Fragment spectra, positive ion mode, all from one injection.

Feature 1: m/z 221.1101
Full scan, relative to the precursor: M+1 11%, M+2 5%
big peaks, above 30% of base peak: [71.9904 [C2H2NS+] 90.0374 [C3H8NS+] 221.1113 [C12H17N2S+ (precursor)]]
mid-size peaks, 5-30%: [105.0700 [C8H9+] 150.8957]
-> Best structure, with high confidence: Xylazine, Cc1cccc(C)c1NC1=NCCCS1 (C12H16N2S, [M+H]+). Class: Benzene and substituted derivatives. It comes off at 19.6 min. CE 53.
Possible structures for C12H16N2S [M+H]+ (probability): Xylazine, Cc1cccc(C)c1NC1=NCCCS1 93%; none of these 7%

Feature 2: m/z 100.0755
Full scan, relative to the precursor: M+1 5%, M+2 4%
big peaks, above 30% of base peak: [58.0291 [C2H4NO+ (C3H6 lost)] 60.0449 [C2H6NO+ (C3H4 lost)]]
mid-size peaks, 5-30%: [60.0561 61.0402 91.9535]
-> The ion is C5H10NO+. It comes off at 19.6 min. CE 53.

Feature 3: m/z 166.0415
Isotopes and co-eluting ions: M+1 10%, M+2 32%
big peaks, above 30% of base peak: [89.0388 [C7H5+ (C2H4ClN lost)] 125.0156 [C7H6Cl+ (C2H3N lost)]]
mid-size peaks, 5-30%: [63.0233 [C5H3+] 90.0466 [C7H6+•] 98.9999 [C5H4Cl+ (C4H5N lost)] 103.0545 [C8H7+ (CH2ClN lost)] 120.0810]
-> The ion is C9H9ClN+. Class: Benzene and substituted derivatives. It comes off at 19.7 min. CE 53.

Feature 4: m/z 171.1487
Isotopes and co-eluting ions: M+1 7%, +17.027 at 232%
big peaks, above 30% of base peak: [55.0547 [C4H7+] 72.0446 [C3H6NO+ (C6H13N lost)] 171.1496 [C9H19N2O+ (precursor)]]
mid-size peaks, 5-30%: [84.0810 [C5H10N+ (C4H9NO lost)] 109.1496]
-> Ion C9H19N2O+, likely [M+H]+ of C9H18N2O; structure open. It comes off at 19.7 min. CE 53.

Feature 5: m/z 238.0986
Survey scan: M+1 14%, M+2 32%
big peaks, above 30% of base peak: [125.0156 [C7H6Cl+ chlorobenzyl]]
mid-size peaks, 5-30%: [89.0388 [C7H5+] 115.0546 [C9H7+] 116.0624 128.0624 [C10H8+•] 129.0701 [C10H9+] 179.0627 220.0892 238.0998 [C13H17ClNO+ (precursor)]]
small peaks, below 5%: [98.9999 [C5H4Cl+] 163.0312 [C10H8Cl+ (C3H9NO lost)] 207.0577]
-> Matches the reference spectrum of Ketamine. Formula C13H16ClNO, ion [M+H]+, structure CNC1(c2ccccc2Cl)CCCCC1=O. It comes off at 19.8 min. CE 53.

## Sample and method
Source: Rattus norvegicus
Instrument: Thermo Q Exactive Orbitrap
Sample: health: control (group housed); material: serum; time: 3 weeks treatment; treatment: vehicle (saline); chromatography: HILIC; SeQuant ZIC-HILIC (150 x 2.1mm,5um); group: Control
Title: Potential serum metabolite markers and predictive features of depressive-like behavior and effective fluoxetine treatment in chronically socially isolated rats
